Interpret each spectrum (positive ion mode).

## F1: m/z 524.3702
52.959; 2%
54.072; 2%
86.097; 23% C5H12N+
104.107; 84% C5H14NO+
124.999; 5% C2H6O4P+
184.073; 100% C5H15NO4P+
390.235; 3%
524.370; 5% C26H55NO7P+ precursor
Call: LPC 18:0, C26H54NO7P, [M+H]+; lysophosphatidylcholine by its class-specific fragments. The spectrum gives chain length, not branching or attachment site. Retention time: 6.9 min.

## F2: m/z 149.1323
55.055; 4% C4H7+ (C7H10 lost)
65.039; 5% C5H5+ (C6H12 lost)
67.054; 6% C5H7+ (C6H10 lost)
69.070; 7% C5H9+ (C6H8 lost)
79.054; 16% C6H7+ (C5H10 lost)
81.070; 34% C6H9+ (C5H8 lost)
93.070; 64% C7H9+ (C4H8 lost)
94.073; 5%
107.085; 46% C8H11+ (C3H6 lost)
121.029; 24%
121.101; 29% C9H13+ (C2H4 lost)
149.132; 100% C11H17+ precursor
Call: Ion formula C11H17+; adduct and structure open. Confidence 1.00. Retention time: 6.9 min.

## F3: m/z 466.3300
53.971; 2%
69.891; 3%
84.081; 7% C5H10N+
95.921; 3%
100.015; 3%
223.893; 4%
294.315; 100% C20H40N+
294.345; 5%
295.320; 6%
312.325; 48% C20H42NO+
313.330; 4%
448.319; 15% C23H47NO5P+ (H2O lost)
466.331; 13% C23H49NO6P+ precursor
Call: Ion C23H49NO6P+, likely [M+H]+ of C23H48NO6P; structure open. Likely class: Glycerophospholipids. Confidence 0.95. Retention time: 7.0 min.

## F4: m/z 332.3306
50.010; 5%
58.066; 9% C3H8N+
91.054; 61% C7H7+
240.268; 38% C16H34N+ (C7H8 lost)
332.330; 100% C23H42N+ precursor
Call: Benzyl-dimethyl-tetradecylammonium, CCCCCCCCCCCCCC[N+](C)(C)Cc1ccccc1 or a close isomer (C23H42N, [M]+). Likely class: Benzene and substituted derivatives. Confidence 0.96. Retention time: 7.1 min.
Candidates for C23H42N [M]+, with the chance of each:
0.96 Benzyl-dimethyl-tetradecylammonium, CCCCCCCCCCCCCC[N+](C)(C)Cc1ccccc1
0.04 none of these

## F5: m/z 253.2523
55.055; 7% C4H7+
57.070; 80% C4H9+
67.054; 27% C5H7+
69.070; 16% C5H9+
71.086; 100% C5H11+
73.065; 6% C4H9O+
81.070; 60% C6H9+
83.086; 6% C6H11+
95.085; 39% C7H11+
97.101; 6% C7H13+
109.101; 31% C8H13+
123.117; 32% C9H15+
141.127; 47% C9H17O+
253.252; 21% C17H33O+ precursor
Call: Ion formula C17H33O+; adduct and structure open. Likely class: Fatty Acyls. Confidence 1.00. Retention time: 7.2 min.

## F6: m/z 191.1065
65.978; 5%
135.080; 28% C9H11O+ (C3H4O lost)
163.112; 11% C11H15O+ (CO lost)
173.096; 6% C12H13O+ (H2O lost)
179.134; 6%
191.106; 100% C12H15O2+ precursor
Call: Ion formula C12H15O2+; adduct and structure open. Confidence 1.00. Retention time: 7.6 min.

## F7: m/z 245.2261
81.070; 26% C6H9+
91.054; 15% C7H7+
95.085; 23% C7H11+
105.070; 18% C8H9+
107.086; 15% C8H11+
119.085; 23% C9H11+
121.101; 28% C9H13+
133.101; 35% C10H13+
147.117; 25% C11H15+ (C7H14 lost)
149.132; 12% C11H17+ (C7H12 lost)
161.132; 34% C12H17+ (C6H12 lost)
163.148; 16% C12H19+ (C6H10 lost)
175.148; 20% C13H19+ (C5H10 lost)
245.226; 100% C18H29+ precursor
Call: Ion formula C18H29+; adduct and structure open. Confidence 1.00. Retention time: 7.9 min.

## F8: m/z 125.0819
82.113; 1%
83.060; 2% C4H7N2+ (CH2N2 lost)
84.044; 1%
84.056; 8% C3H6N3+ (C2H3N lost)
90.101; 1%
125.082; 100% C5H9N4+ precursor
Call: Ion formula C5H9N4+; adduct and structure open. Confidence 1.00. Retention time: 10.6 min.

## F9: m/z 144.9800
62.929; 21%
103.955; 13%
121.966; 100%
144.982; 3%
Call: Unknown. Retention time: 11.1 min.

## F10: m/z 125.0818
83.060; 25% C4H7N2+ (CH2N2 lost)
84.044; 19%
84.056; 8% C3H6N3+ (C2H3N lost)
84.063; 3%
107.060; 3%
125.082; 100% C5H9N4+ precursor
Call: Ion formula C5H9N4+; adduct and structure open. Confidence 1.00. Retention time: 11.7 min.

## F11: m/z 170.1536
55.055; 3%
60.045; 18% C2H6NO+
62.982; 2%
69.070; 38% C5H9+
72.045; 10% C3H6NO+ (C7H14 lost)
89.071; 13%
92.049; 11%
93.057; 4%
111.117; 16% C8H15+ (C2H5NO lost)
128.143; 100% C8H18N+ (C2H2O lost)
128.951; 10%
129.147; 4%
146.961; 7%
170.154; 50% C10H20NO+ precursor
Call: Ion formula C10H20NO+; adduct and structure open. Confidence 1.00. Retention time: 11.8 min.

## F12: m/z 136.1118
95.060; 1%
108.081; 1% C7H10N+ (C2H4 lost)
109.076; 2%
121.088; 7% C8H11N+•
136.112; 100% C9H14N+ precursor
Call: Ion formula C9H14N+; adduct and structure open. Confidence 0.99. Retention time: 11.8 min.

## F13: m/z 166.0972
83.060; 10% C4H7N2+ (C4H5NO lost)
107.060; 6% C6H7N2+ (C2H5NO lost)
124.087; 100% C6H10N3+ (C2H2O lost)
125.071; 9% C6H9N2O+ (C2H3N lost)
125.082; 11%
125.090; 3%
142.967; 7%
148.087; 12% C8H10N3+ (H2O lost)
149.082; 2%
166.097; 28% C8H12N3O+ precursor
Call: Ion C8H12N3O+, likely [M+H]+ of C8H11N3O; structure open. Confidence 0.88. Retention time: 11.8 min.
Candidates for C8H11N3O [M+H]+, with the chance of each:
0.09 N-(2,5-dimethylpyrimidin-4-yl)acetamide, CC(=O)Nc1nc(C)ncc1C (in silico)
0.04 CC(=O)Nc1cnc(C)nc1C (in silico)
0.04 CC(=O)Nc1nc(C)cnc1C (in silico)
0.83 none of these

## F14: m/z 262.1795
57.070; 7% C4H9+
58.066; 32% C3H8N+
73.028; 1%
91.911; 1%
149.060; 1% C9H9O2+
161.096; 1%
164.107; 2% C10H14NO+ (C6H10O lost)
165.090; 1% C10H13O2+ (C6H11N lost)
179.106; 1%
189.091; 6% C12H13O2+ (C4H11N lost)
205.121; 1%
206.116; 1%
245.153; 5% C16H21O2+ (NH3 lost)
262.180; 100% C16H24NO2+ precursor
Call: Ion formula C16H24NO2+; adduct and structure open. Confidence 1.00. Retention time: 11.8 min.

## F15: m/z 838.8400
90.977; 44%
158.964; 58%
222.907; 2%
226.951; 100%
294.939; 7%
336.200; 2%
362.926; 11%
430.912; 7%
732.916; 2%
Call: Unassigned. Retention time: 11.8 min.

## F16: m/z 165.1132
66.034; 6% C4H4N+ (C4H9N3 lost)
83.060; 51% C4H7N2+ (C4H6N2 lost)
107.060; 78% C6H7N2+ (C2H6N2 lost)
115.964; 3%
123.091; 4%
124.087; 54% C6H10N3+ (C2H3N lost)
125.071; 5%
125.082; 13% C5H9N4+ (C3H4 lost)
142.967; 17%
147.092; 3%
148.087; 100% C8H10N3+ (NH3 lost)
149.082; 3%
149.092; 4%
165.114; 85% C8H13N4+ precursor
Call: Ion formula C8H13N4+; adduct and structure open. Confidence 1.00. Retention time: 11.8 min.

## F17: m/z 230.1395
58.066; 1% C3H8N+
82.065; 3% C5H8N+
83.061; 1% C4H7N2+
107.060; 2% C6H7N2+
124.087; 8% C6H10N3+
148.087; 16% C8H10N3+ (C4H6N2 lost)
149.071; 1%
149.082; 2% C7H9N4+ (C5H7N lost)
172.087; 2% C10H10N3+ (C2H6N2 lost)
189.113; 12% C10H13N4+ (C2H3N lost)
213.113; 7% C12H13N4+ (NH3 lost)
230.140; 100% C12H16N5+ precursor
Call: Ion formula C12H16N5+; adduct and structure open. Likely class: Diazines. Confidence 1.00. Retention time: 11.8 min.

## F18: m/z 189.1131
56.941; 1%
80.948; 1%
89.970; 1%
107.060; 10% C6H7N2+ (C4H6N2 lost)
148.087; 15% C8H10N3+ (C2H3N lost)
149.071; 2%
149.081; 1% C7H9N4+ (C3H4 lost)
171.911; 1%
172.086; 6% C10H10N3+ (NH3 lost)
189.113; 100% C10H13N4+ precursor
Call: Ion formula C10H13N4+; adduct and structure open. Possibly formed in the source. Confidence 0.99. Retention time: 11.8 min.

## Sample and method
Organism or sample type: Rattus
Mass spectrometer: Q Exactive
Preparation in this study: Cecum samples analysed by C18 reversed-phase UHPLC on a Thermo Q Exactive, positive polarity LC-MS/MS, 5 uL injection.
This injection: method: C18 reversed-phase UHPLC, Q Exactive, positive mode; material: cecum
Title: SEED - Rat Cecum
Keywords: SEED, CMI, rat, cecum
